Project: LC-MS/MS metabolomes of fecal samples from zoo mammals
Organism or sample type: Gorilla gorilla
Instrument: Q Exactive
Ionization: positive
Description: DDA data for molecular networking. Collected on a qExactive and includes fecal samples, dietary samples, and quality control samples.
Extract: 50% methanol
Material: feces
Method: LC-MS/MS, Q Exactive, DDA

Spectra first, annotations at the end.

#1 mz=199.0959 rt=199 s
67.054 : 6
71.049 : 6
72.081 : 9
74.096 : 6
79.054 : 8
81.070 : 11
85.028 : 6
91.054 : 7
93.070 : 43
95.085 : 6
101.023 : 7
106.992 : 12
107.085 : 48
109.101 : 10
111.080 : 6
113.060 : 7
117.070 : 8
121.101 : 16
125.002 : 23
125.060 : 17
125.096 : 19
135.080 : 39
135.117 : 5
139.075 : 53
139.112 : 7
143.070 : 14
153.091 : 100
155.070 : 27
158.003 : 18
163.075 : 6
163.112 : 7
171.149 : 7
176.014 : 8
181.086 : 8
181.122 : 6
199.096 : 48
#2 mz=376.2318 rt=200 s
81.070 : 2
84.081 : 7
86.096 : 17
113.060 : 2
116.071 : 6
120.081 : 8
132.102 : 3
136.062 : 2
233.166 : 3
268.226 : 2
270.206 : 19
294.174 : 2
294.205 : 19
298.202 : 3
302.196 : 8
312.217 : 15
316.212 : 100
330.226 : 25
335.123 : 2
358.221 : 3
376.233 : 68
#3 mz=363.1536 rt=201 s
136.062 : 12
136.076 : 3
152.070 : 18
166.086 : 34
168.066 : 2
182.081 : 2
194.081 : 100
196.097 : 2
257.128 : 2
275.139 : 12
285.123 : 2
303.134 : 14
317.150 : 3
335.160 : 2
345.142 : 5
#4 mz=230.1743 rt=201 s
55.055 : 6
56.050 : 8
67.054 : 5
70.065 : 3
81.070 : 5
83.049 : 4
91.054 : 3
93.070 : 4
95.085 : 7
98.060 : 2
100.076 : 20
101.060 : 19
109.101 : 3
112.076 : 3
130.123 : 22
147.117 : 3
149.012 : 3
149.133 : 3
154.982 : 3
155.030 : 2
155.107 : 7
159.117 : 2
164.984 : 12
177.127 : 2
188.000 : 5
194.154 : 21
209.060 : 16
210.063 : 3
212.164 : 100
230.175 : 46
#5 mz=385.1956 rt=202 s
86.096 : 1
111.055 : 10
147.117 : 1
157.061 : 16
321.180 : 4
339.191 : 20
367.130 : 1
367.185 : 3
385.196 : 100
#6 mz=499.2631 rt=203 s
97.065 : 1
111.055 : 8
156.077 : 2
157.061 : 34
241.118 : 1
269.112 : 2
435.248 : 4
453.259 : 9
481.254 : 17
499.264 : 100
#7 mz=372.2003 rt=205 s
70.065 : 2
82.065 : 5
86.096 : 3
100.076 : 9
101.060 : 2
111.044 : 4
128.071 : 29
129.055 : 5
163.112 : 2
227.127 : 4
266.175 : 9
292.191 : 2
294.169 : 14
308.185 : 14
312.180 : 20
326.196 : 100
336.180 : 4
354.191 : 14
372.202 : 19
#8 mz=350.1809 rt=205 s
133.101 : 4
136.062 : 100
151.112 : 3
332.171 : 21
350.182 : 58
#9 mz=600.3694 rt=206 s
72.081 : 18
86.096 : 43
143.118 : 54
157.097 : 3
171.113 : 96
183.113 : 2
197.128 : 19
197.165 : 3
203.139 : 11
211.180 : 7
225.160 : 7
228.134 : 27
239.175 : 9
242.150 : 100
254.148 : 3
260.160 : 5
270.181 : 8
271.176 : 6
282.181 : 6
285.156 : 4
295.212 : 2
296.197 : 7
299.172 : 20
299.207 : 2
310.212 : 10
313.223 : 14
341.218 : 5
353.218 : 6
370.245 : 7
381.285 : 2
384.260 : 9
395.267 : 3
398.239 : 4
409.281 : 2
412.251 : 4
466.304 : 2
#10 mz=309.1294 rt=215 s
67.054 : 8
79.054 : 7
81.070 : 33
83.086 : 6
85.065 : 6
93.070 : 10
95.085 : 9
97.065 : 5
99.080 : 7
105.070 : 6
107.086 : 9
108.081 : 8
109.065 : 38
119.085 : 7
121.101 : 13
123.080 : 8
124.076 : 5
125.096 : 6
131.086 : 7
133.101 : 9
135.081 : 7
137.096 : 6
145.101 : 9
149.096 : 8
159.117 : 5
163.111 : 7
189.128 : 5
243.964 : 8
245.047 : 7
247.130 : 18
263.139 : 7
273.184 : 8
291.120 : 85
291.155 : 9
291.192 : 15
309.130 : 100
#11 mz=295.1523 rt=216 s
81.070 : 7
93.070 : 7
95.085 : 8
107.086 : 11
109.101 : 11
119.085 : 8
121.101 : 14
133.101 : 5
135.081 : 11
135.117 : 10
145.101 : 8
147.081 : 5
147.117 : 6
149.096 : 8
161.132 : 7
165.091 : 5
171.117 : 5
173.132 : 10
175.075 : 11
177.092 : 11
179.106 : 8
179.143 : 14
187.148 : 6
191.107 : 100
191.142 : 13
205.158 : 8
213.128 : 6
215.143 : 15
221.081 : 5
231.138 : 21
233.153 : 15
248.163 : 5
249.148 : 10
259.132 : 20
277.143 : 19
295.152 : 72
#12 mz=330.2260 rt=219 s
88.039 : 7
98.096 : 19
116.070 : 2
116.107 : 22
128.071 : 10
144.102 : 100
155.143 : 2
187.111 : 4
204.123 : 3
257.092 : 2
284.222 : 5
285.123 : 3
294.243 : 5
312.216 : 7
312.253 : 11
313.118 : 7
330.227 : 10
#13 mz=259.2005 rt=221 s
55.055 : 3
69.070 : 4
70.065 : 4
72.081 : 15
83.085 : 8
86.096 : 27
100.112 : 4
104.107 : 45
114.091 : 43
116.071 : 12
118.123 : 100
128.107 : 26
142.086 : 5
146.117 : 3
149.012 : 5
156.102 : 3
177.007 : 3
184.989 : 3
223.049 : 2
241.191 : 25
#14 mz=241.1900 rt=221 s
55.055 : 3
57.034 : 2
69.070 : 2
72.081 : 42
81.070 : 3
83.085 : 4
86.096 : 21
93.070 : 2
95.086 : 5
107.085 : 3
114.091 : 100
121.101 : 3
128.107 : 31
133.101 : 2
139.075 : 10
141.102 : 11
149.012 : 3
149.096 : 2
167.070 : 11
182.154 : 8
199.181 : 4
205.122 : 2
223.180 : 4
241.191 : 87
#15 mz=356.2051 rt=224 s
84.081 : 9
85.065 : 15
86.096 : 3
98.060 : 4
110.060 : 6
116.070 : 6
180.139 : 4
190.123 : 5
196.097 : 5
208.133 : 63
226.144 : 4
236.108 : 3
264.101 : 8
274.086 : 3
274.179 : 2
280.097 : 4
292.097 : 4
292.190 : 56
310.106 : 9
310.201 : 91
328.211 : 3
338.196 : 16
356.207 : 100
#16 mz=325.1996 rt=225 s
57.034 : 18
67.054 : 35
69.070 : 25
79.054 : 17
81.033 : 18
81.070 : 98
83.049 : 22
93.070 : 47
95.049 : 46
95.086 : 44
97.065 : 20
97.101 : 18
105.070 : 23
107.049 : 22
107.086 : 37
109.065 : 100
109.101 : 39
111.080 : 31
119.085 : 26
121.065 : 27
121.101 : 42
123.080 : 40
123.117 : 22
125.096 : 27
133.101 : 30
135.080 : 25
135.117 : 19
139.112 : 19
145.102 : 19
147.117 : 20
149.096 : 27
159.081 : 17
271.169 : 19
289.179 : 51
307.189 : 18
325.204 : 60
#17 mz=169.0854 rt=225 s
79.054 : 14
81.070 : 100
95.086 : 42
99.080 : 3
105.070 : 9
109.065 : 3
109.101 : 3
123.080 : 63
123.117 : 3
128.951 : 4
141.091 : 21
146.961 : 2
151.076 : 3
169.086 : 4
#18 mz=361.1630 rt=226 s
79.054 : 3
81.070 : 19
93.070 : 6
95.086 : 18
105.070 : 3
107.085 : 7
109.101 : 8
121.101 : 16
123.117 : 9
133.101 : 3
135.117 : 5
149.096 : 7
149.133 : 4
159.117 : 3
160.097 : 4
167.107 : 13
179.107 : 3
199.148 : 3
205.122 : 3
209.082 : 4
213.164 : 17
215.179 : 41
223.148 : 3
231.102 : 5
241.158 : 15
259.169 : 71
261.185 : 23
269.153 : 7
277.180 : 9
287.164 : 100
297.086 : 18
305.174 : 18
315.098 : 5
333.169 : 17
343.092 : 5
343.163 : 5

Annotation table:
1 (199.0959): C10H15O4+; most likely C10H14O4 as [M+H]+. No structure assigned.
2 (376.2318): Fragment formulas: 316.212 C16H30NO5+, 294.205 C17H28NO3+, 270.206 C15H28NO3+. C18H34NO7+; most likely C18H33NO7 as [M+H]+. No structure assigned. Likely class: Carboxylic acids and derivatives. Estimated probability 0.78.
3 (363.1536): Main product ions: 303.134 C16H19N2O4+, 194.081 C10H12NO3+, 166.086 C9H12NO2+, 152.070 C8H10NO2+. Best ion formula, uncertain: C18H23N2O6+. Estimated probability 0.50.
4 (230.1743): The ion is C12H24NO3+.
5 (385.1956): Fragment formulas: 339.191 C17H27N2O5+, 157.061 C6H9N2O3+. The ion is C18H29N2O7+. Estimated probability 0.95.
6 (499.2631): Formula only (level 4): ion C24H39N2O9+; adduct uncertain.
7 (372.2003): C18H30NO7+; most likely C18H29NO7 as [M+H]+. No structure assigned. Likely class: Carboxylic acids and derivatives.
8 (350.1809): Assigned ions: 332.171 C16H22N5O3+, 136.062 C5H6N5+. C16H24N5O4+; most likely C16H23N5O4 as [M+H]+. No structure assigned. Estimated probability 0.86.
9 (600.3694): Main product ions: 242.150 C11H20N3O3+, 171.113 C8H15N2O2+, 143.118 C7H15N2O+. C27H50N7O8+; most likely C27H49N7O8 as [M+H]+. No structure assigned. Estimated probability 0.93.
10 (309.1294): C14H22NaO6+; most likely C14H22O6 as [M+Na]+. No structure assigned.
11 (295.1523): No confident match or formula.
12 (330.2260): Fragments: 144.102 C7H14NO2+, 128.071 C6H10NO2+, 116.107 C6H14NO+, 98.096 C6H12N+. The ion is C17H32NO5+. Estimated probability 0.97.
13 (259.2005): C13H27N2O3+; most likely C13H26N2O3 as [M+H]+. No structure assigned. Likely class: Carboxylic acids and derivatives.
14 (241.1900): Peaks explained: 128.107 C7H14NO+, 114.091 C6H12NO+, 86.096 C5H12N+, 72.081 C4H10N+. Best ion formula, uncertain: C13H25N2O2+. Estimated probability 0.77. Co-elutes with 13, which gives this ion as a fragment: possibly formed in the source.
15 (356.2051): The ion is C18H30NO6+. Estimated probability 0.99.
16 (325.1996): No confident match or formula.
17 (169.0854): Peaks explained: 123.080 C8H11O+, 81.070 C6H9+. The ion is C9H13O3+. Estimated probability 1.00.
18 (361.1630): Fragment formulas: 287.164 C18H23O3+, 259.169 C17H23O2+, 215.179 C16H23+. The ion is C20H25O6+. Estimated probability 0.98.
